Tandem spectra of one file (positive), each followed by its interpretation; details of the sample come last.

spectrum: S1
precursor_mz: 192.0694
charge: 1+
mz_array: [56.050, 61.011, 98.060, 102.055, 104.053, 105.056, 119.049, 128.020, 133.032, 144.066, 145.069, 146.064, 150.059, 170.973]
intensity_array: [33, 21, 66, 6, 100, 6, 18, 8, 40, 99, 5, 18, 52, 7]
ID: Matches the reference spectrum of N-acetyl-dl-methionine. Formula C7H13NO3S, ion [M+H]+, structure CSCCC(NC(C)=O)C(=O)O. Could also be CCCC(=O)NC(CS)C(=O)O. RT 63 s.
Peak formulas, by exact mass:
- 56.050: C3H6N+ (C4H8O3S lost)
- 61.011: C2H5S+ (C5H9NO3 lost)
- 98.060: C5H8NO+ (C2H6O2S lost)
- 102.055: C4H8NO2+ (C3H6OS lost)
- 104.053: C4H10NS+ (C3H4O3 lost)
- 133.032: C5H9O2S+ (C2H5NO lost)
- 144.066: C6H10NO3+ (CH4S lost)
- 146.064: C6H12NOS+ (CH2O2 lost)
- 150.059: C5H12NO2S+ (C2H2O lost)

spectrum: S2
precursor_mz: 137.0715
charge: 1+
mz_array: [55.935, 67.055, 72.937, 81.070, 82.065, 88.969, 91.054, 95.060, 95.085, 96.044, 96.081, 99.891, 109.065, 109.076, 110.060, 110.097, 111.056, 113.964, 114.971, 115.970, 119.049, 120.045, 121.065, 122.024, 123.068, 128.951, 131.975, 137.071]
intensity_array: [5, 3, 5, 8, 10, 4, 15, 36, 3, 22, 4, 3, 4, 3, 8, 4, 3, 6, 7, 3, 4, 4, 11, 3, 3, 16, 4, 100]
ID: Ion formula C7H9N2O+; adduct and structure open. Confidence 0.91. RT 65 s.
Peak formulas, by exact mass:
- 67.055: C5H7+ (C2H2N2O lost)
- 81.070: C6H9+ (CN2O lost)
- 82.065: C5H8N+ (C2HNO lost)
- 95.060: C5H7N2+ (C2H2O lost)
- 96.044: C5H6NO+ (C2H3N lost)
- 109.076: C6H9N2+ (CO lost)
- 110.060: C6H8NO+ (HCN lost)
- 111.056: C5H7N2O+ (C2H2 lost)
- 120.045: C7H6NO+ (NH3 lost)
- 137.071: precursor

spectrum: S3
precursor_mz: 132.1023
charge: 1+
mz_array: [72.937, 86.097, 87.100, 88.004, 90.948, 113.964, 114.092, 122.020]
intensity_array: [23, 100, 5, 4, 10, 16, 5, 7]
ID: Likely formula C6H13NO2 ([M+H]+, ion C6H14NO2+). Class: Carboxylic acids and derivatives. Confidence 0.98. RT 67 s.
Possible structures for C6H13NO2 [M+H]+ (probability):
- Leucine, CC(C)CC(N)C(=O)O 0.29
- Isoleucine, CCC(C)C(N)C(=O)O 0.12
- Norleucine, CCCCC(N)C(=O)O 0.05
- other 0.54
Peak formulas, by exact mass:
- 86.097: C5H12N+ (CH2O2 lost)
- 114.092: C6H12NO+ (H2O lost)

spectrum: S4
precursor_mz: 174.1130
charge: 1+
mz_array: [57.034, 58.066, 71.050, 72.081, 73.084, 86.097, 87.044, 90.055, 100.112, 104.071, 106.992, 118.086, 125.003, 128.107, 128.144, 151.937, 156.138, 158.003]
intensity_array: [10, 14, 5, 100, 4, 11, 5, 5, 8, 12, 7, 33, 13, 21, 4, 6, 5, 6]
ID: Likely formula C8H15NO3 ([M+H]+, ion C8H16NO3+). Class: Carboxylic acids and derivatives. Confidence 0.98. RT 118 s.
Possible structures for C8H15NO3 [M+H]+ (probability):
- 3-methyl-2-(propanoylamino)butanoic acid, CCC(=O)NC(C(=O)O)C(C)C 0.31
- 2-(propanoylamino)pentanoic acid, CCCC(NC(=O)CC)C(=O)O 0.08
- other 0.61
Peak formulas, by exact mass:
- 57.034: C3H5O+ (C5H11NO2 lost)
- 58.066: C3H8N+ (C5H8O3 lost)
- 71.050: C4H7O+ (C4H9NO2 lost)
- 72.081: C4H10N+ (C4H6O3 lost)
- 86.097: C5H12N+ (C3H4O3 lost)
- 87.044: C4H7O2+ (C4H9NO lost)
- 90.055: C3H8NO2+ (C5H8O lost)
- 100.112: C6H14N+ (C2H2O3 lost)
- 104.071: C4H10NO2+ (C4H6O lost)
- 118.086: C5H12NO2+ (C3H4O lost)
- 128.107: C7H14NO+ (CH2O2 lost)

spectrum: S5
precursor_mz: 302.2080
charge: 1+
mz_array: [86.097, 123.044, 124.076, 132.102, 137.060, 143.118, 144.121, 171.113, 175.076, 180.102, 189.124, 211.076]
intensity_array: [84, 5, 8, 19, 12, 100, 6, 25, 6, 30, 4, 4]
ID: Likely formula C14H27N3O4 ([M+H]+, ion C14H28N3O4+). Confidence 0.96. RT 153 s.
Possible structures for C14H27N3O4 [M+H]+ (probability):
- Gly-Ile-Ile, CCC(C)C(NC(=O)C(NC(=O)CN)C(C)CC)C(=O)O 0.17
- Gly-Leu-Ile, CCC(C)C(NC(=O)C(CC(C)C)NC(=O)CN)C(=O)O 0.05
- Gly-Ile-Leu, CCC(C)C(NC(=O)CN)C(=O)NC(CC(C)C)C(=O)O 0.04
- other 0.74
Peak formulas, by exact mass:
- 86.097: C5H12N+
- 123.044: C7H7O2+ (C7H21N3O2 lost)
- 124.076: C7H10NO+ (C7H18N2O3 lost)
- 132.102: C6H14NO2+ (C8H14N2O2 lost)
- 137.060: C8H9O2+ (C6H19N3O2 lost)
- 143.118: C7H15N2O+ (C7H13NO3 lost)
- 171.113: C8H15N2O2+ (C6H13NO2 lost)
- 189.124: C8H17N2O3+ (C6H11NO lost)

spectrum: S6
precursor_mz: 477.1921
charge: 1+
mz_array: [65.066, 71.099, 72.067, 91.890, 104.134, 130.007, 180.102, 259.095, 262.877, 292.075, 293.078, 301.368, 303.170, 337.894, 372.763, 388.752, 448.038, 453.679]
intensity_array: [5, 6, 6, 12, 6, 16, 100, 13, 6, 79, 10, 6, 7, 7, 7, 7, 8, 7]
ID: Unknown. RT 194 s.

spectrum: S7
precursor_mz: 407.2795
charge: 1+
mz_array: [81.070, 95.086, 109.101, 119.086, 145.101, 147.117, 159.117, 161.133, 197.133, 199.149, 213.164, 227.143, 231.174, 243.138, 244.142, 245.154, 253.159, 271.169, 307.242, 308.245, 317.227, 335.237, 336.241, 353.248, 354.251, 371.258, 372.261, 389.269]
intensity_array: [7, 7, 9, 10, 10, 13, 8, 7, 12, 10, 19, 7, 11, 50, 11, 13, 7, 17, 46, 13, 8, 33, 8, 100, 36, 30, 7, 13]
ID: 3-alpha-7-beta-12-keto, C24H38O5, [M+H]+, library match (level 2). SMILES CC(CCC(=O)O)C1CCC2C3C(O)CC4CC(O)CCC4(C)C3CC(=O)C12C Stereochemistry is not determined. (Lipids and lipid-like molecules > Steroids and steroid derivatives). RT 241 s.
Peak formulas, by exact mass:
- 81.070: C6H9+
- 95.086: C7H11+
- 109.101: C8H13+
- 119.086: C9H11+
- 145.101: C11H13+
- 147.117: C11H15+
- 159.117: C12H15+
- 161.133: C12H17+
- 197.133: C15H17+
- 199.149: C15H19+
- 213.164: C16H21+ (C8H18O5 lost)
- 231.174: C16H23O+ (C8H16O4 lost)
- 245.154: C16H21O2+ (C8H18O3 lost)
- 307.242: C23H31+ (CH8O5 lost)
- 317.227: C24H29+ (H10O5 lost)
- 335.237: C24H31O+ (H8O4 lost)
- 353.248: C24H33O2+ (3 H2O lost)
- 371.258: C24H35O3+ (2 H2O lost)
- 389.269: C24H37O4+ (H2O lost)

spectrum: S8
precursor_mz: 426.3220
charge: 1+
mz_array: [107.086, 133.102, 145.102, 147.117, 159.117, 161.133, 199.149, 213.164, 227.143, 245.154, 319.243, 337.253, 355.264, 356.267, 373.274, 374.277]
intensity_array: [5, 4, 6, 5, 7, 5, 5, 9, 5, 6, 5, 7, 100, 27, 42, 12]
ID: Level 2: cholic acid | C24H40O5 | [M+NH4]+ | CC(CCC(=O)O)C1CCC2C3C(O)CC4CC(O)CCC4(C)C3CC(O)C12C Stereochemistry is not determined. Belongs to Lipids and lipid-like molecules / Steroids and steroid derivatives. RT 254 s.
Peak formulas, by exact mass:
- 107.086: C8H11+
- 133.102: C10H13+
- 145.102: C11H13+
- 147.117: C11H15+
- 159.117: C12H15+
- 161.133: C12H17+
- 199.149: C15H19+
- 213.164: C16H21+
- 227.143: C16H19O+ (C8H25NO4 lost)
- 337.253: C24H33O+ (H11NO4 lost)
- 355.264: C24H35O2+ (H9NO3 lost)
- 373.274: C24H37O3+ (2 H2O + NH3 lost)

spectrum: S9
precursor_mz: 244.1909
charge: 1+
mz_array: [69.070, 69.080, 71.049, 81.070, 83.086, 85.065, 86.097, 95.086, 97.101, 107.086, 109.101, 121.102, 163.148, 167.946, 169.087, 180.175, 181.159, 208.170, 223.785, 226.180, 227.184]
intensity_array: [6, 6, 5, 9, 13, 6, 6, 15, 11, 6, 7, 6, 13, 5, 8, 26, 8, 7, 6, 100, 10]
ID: Likely formula C13H25NO3 ([M+H]+, ion C13H26NO3+). Class: Fatty Acyls. Confidence 0.94. RT 272 s.
Possible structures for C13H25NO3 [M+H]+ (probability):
- 13-amino-13-oxotridecanoic acid, NC(=O)CCCCCCCCCCCC(=O)O (in silico) 0.21
- other 0.79
Peak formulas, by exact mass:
- 69.070: C5H9+ (C8H17NO3 lost)
- 71.049: C4H7O+ (C9H19NO2 lost)
- 81.070: C6H9+ (C7H17NO3 lost)
- 83.086: C6H11+ (C7H15NO3 lost)
- 85.065: C5H9O+ (C8H17NO2 lost)
- 86.097: C5H12N+ (C8H14O3 lost)
- 95.086: C7H11+ (C6H15NO3 lost)
- 97.101: C7H13+ (C6H13NO3 lost)
- 107.086: C8H11+ (C5H15NO3 lost)
- 109.101: C8H13+ (C5H13NO3 lost)
- 121.102: C9H13+ (C4H13NO3 lost)
- 163.148: C12H19+ (CH7NO3 lost)
- 180.175: C12H22N+ (CH2O2 + H2O lost)
- 181.159: C12H21O+ (CH5NO2 lost)
- 208.170: C13H22NO+ (2 H2O lost)
- 226.180: C13H24NO2+ (H2O lost)

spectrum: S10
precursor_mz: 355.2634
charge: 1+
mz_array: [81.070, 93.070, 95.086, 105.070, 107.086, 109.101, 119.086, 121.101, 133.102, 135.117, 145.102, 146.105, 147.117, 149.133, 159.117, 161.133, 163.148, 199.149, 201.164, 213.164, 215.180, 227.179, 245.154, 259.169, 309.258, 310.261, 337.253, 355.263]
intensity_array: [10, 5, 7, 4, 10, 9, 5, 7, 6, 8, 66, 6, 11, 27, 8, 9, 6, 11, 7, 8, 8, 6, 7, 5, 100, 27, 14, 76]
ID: Ion formula C24H35O2+; adduct and structure open. Class: Steroids and steroid derivatives. Confidence 1.00. RT 280 s.
Peak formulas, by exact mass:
- 81.070: C6H9+
- 93.070: C7H9+
- 95.086: C7H11+
- 105.070: C8H9+
- 107.086: C8H11+
- 109.101: C8H13+
- 119.086: C9H11+
- 121.101: C9H13+
- 133.102: C10H13+
- 135.117: C10H15+
- 145.102: C11H13+
- 147.117: C11H15+
- 149.133: C11H17+
- 159.117: C12H15+ (C12H20O2 lost)
- 161.133: C12H17+ (C12H18O2 lost)
- 163.148: C12H19+ (C12H16O2 lost)
- 199.149: C15H19+ (C9H16O2 lost)
- 201.164: C15H21+ (C9H14O2 lost)
- 213.164: C16H21+ (C8H14O2 lost)
- 215.180: C16H23+ (C8H12O2 lost)
- 227.179: C17H23+ (C7H12O2 lost)
- 245.154: C16H21O2+ (C8H14 lost)
- 259.169: C17H23O2+ (C7H12 lost)
- 309.258: C23H33+ (CH2O2 lost)
- 337.253: C24H33O+ (H2O lost)
- 355.263: precursor

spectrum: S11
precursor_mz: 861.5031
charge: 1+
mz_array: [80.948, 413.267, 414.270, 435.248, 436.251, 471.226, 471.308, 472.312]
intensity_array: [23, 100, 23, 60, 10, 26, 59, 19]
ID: No confident match or formula. RT 282 s.

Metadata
Organism: Homo sapiens
MS platform: Q Exactive
Preparation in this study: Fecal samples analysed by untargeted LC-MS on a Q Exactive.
Material: feces
Clinical group: inflammatory bowel disease
Project: IBD Stool Samples Metabolomics
